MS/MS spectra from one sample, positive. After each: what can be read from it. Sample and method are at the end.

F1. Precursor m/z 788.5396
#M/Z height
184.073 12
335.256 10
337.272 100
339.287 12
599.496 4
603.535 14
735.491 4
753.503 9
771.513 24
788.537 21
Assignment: Ion C42H79NO10P+, likely [M+NH4]+ of C42H75O10P; structure open. Class: Glycerophospholipids. RT = 4.8 min.
Assigned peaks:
  m/z 788.537 precursor
  m/z 771.513 C42H76O10P+ (loss of NH3)
  m/z 753.503 C42H74O9P+ (loss of H2O + NH3)
  m/z 603.535 C39H71O4+
  m/z 339.287 C21H39O3+
  m/z 337.272 C21H37O3+
  m/z 184.073 C5H15NO4P+

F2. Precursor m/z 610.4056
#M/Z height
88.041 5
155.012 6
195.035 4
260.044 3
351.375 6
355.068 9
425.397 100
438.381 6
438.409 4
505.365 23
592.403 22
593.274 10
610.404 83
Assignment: Composition C30H61NO9P+; not identified further. Class: Glycerophospholipids. RT = 4.3 min.
Assigned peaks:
  m/z 610.404 precursor
  m/z 505.365 C27H54O6P+
  m/z 425.397 C27H53O3+

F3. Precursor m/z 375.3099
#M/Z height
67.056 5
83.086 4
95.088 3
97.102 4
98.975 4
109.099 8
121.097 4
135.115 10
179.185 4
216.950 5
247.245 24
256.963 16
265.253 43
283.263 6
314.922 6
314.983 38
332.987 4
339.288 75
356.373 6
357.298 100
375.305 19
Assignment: Composition C21H43O5+; not identified further. Another ion of the same compound would help confirm this. RT = 1.2 min.
Assigned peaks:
  m/z 357.298 C21H41O4+ (loss of H2O)
  m/z 339.288 C21H39O3+ (loss of 2 H2O)
  m/z 283.263 C18H35O2+ (loss of C3H8O3)
  m/z 265.253 C18H33O+
  m/z 83.086 C6H11+

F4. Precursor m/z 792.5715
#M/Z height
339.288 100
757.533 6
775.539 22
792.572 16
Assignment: Ion C42H83NO10P+, likely [M+NH4]+ of C42H79O10P; structure open. Class: Glycerophospholipids. RT = 5.6 min.
Assigned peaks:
  m/z 792.572 precursor
  m/z 339.288 C21H39O3+

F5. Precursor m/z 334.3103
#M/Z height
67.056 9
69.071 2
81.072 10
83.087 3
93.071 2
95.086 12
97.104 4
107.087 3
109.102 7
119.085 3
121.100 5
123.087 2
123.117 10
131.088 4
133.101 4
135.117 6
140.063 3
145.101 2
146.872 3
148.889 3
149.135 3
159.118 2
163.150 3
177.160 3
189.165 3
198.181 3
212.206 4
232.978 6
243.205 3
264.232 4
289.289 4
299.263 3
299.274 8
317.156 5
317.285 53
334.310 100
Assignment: Composition C22H40NO+; not identified further. RT = 3.3 min.
Assigned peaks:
  m/z 334.310 precursor
  m/z 317.285 C22H37O+ (loss of NH3)
  m/z 299.274 C22H35+ (loss of H2O + NH3)
  m/z 289.289 C21H37+ (loss of CH3NO)
  m/z 264.232 C17H30NO+ (loss of C5H10)
  m/z 135.117 C10H15+
  m/z 133.101 C10H13+
  m/z 123.117 C9H15+
  m/z 119.085 C9H11+
  m/z 109.102 C8H13+
  m/z 95.086 C7H11+

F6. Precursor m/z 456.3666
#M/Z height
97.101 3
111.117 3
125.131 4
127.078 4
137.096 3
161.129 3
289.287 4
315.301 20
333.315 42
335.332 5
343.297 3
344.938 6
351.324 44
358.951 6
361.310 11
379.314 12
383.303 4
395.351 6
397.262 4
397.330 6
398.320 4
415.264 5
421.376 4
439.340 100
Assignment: Ion C26H50NO5+, likely [M+NH4]+ of C26H46O5; structure open. RT = 4.1 min.
Assigned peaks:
  m/z 439.340 C26H47O5+ (loss of NH3)
  m/z 397.330 C24H45O4+ (loss of C2H5NO)
  m/z 395.351 C25H47O3+ (loss of CH3NO2)
  m/z 361.310 C24H41O2+ (loss of C2H9NO3)
  m/z 351.324 C23H43O2+
  m/z 335.332 C23H43O+
  m/z 333.315 C23H41O+
Chance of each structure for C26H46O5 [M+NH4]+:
  CCCCCCCCCCCCCCCCCC=C1CC(CO)(COC(C)=O)OC1=O, p=0.46
  something else, p=0.54

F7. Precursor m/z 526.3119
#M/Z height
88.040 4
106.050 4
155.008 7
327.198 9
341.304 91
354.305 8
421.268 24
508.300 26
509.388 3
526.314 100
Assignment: Composition C24H49NO9P+; not identified further. Class: Glycerophospholipids. RT = 1.7 min.
Assigned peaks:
  m/z 526.314 precursor
  m/z 341.304 C21H41O3+
  m/z 106.050 C3H8NO3+
  m/z 88.040 C3H6NO2+

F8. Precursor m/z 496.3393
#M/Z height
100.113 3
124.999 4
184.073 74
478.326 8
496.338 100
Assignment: Composition C24H51NO7P+; not identified further. Class: Glycerophospholipids. RT = 1.6 min.
Assigned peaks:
  m/z 496.338 precursor
  m/z 184.073 C5H15NO4P+
  m/z 124.999 C2H6O4P+

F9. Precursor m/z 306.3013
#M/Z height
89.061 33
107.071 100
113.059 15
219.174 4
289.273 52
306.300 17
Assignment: Ion C17H40NO3+, likely [M+NH4]+ of C17H36O3; structure open. Class: Organooxygen compounds. RT = 2.4 min.
Assigned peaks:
  m/z 306.300 precursor
  m/z 289.273 C17H37O3+ (loss of NH3)
  m/z 107.071 C4H11O3+
Chance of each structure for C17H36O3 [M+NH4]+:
  2-(2-tridecoxyethoxy)ethanol, CCCCCCCCCCCCCOCCOCCO, p=0.44
  2-[2-(11-methyldodecoxy)ethoxy]ethanol, CC(C)CCCCCCCCCCOCCOCCO, p=0.03
  something else, p=0.53

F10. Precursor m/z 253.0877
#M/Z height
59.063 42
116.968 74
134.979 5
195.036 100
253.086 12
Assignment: Not annotated. RT = 5.3 min

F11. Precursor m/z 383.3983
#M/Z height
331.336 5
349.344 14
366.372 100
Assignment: Composition C24H51N2O+; not identified further. RT = 5.5 min.
Assigned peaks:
  m/z 366.372 C24H48NO+ (loss of NH3)

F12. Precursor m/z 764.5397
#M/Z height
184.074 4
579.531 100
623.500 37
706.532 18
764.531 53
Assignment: Level 3: PS 34:0 | C40H78NO10P | [M+H]+. Sum composition; the individual chains are not resolved. RT = 6.3 min.
Assigned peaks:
  m/z 623.500 C34H72O7P+
  m/z 579.531 C37H71O4+

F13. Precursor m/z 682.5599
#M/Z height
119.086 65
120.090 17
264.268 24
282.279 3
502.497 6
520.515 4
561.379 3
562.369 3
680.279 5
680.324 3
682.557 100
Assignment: Composition C40H76NO7+; not identified further. Class: Sphingolipids. RT = 6.2 min.
Assigned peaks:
  m/z 682.557 precursor
  m/z 502.497 C34H64NO+
  m/z 282.279 C18H36NO+
  m/z 264.268 C18H34N+
  m/z 119.086 C9H11+

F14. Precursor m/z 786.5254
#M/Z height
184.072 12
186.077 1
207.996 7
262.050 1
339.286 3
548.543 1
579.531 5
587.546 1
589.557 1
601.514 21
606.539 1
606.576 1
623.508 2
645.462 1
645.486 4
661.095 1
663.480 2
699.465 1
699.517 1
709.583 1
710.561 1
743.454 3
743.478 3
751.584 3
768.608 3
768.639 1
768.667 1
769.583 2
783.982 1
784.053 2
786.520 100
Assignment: [M+H]+ of PS 36:3, C42H76NO10P (rule-based lipid annotation). RT = 6.3 min.
Assigned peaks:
  m/z 786.520 precursor
  m/z 743.478 C39H70NO10P+•
  m/z 645.486 C36H70O7P+
  m/z 645.462 C39H66O5P+
  m/z 589.557 C39H73O3+
  m/z 579.531 C37H71O4+
  m/z 548.543 C36H70NO2+

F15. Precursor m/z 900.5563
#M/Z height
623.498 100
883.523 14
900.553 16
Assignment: Ion C47H83NO13P+, likely [M+NH4]+ of C47H79O13P; structure open. Class: Glycerophospholipids. RT = 5.2 min

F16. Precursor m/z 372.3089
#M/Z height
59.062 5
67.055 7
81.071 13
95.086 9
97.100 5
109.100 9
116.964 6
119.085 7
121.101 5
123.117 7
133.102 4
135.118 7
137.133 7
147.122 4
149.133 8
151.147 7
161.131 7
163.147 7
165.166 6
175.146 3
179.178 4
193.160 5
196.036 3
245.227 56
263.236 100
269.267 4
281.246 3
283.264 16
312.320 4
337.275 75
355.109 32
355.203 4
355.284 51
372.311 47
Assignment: Composition C21H42NO4+; not identified further. Class: Fatty Acyls. RT = 2.4 min.
Assigned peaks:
  m/z 372.311 precursor
  m/z 355.284 C21H39O4+ (loss of NH3)
  m/z 337.275 C21H37O3+ (loss of H2O + NH3)
  m/z 283.264 C18H35O2+ (loss of C3H7NO2)
  m/z 263.236 C18H31O+
  m/z 245.227 C18H29+
  m/z 193.160 C13H21O+
  m/z 163.147 C12H19+
  m/z 149.133 C11H17+
  m/z 137.133 C10H17+
  m/z 135.118 C10H15+
  m/z 123.117 C9H15+
  m/z 121.101 C9H13+
  m/z 119.085 C9H11+
  m/z 97.100 C7H13+
  m/z 95.086 C7H11+
  m/z 81.071 C6H9+

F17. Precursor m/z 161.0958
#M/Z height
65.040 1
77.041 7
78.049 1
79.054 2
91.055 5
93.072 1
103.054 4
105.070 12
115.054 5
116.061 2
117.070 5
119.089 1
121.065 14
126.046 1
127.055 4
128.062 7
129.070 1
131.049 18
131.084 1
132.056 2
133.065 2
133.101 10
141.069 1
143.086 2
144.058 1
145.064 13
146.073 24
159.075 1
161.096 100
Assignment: Composition C11H13O+; not identified further. RT = 1.0 min.
Assigned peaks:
  m/z 161.096 precursor
  m/z 146.073 C10H10O+•
  m/z 145.064 C10H9O+ (loss of CH4)
  m/z 143.086 C11H11+ (loss of H2O)
  m/z 133.101 C10H13+ (loss of CO)
  m/z 133.065 C9H9O+ (loss of C2H4)
  m/z 131.049 C9H7O+ (loss of C2H6)
  m/z 129.070 C10H9+ (loss of CH4O)
  m/z 128.062 C10H8+•
  m/z 127.055 C10H7+ (loss of CH6O)
  m/z 121.065 C8H9O+ (loss of C3H4)
  m/z 117.070 C9H9+ (loss of C2H4O)
  m/z 115.054 C9H7+ (loss of C2H6O)
  m/z 105.070 C8H9+ (loss of C3H4O)
  m/z 103.054 C8H7+ (loss of C3H6O)
  m/z 91.055 C7H7+ (loss of C4H6O)
  m/z 79.054 C6H7+ (loss of C5H6O)

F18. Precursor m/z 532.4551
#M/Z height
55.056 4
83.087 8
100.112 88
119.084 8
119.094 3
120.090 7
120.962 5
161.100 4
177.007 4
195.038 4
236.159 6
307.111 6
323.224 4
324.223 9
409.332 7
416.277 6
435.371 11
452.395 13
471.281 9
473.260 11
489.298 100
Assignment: Unknown. RT = 3.5 min

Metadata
Sample origin: Mus musculus
Study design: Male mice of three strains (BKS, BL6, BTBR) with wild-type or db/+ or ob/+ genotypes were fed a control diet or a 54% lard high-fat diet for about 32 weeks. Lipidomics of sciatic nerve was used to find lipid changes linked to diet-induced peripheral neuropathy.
Time: 36 weeks of age
Material: sciatic nerve
Treatment: high-fat diet (54% kcal lard)
Strain: BTBR
Genotype: ob/+ heterozygote
Method: QTOF positive mode
Project: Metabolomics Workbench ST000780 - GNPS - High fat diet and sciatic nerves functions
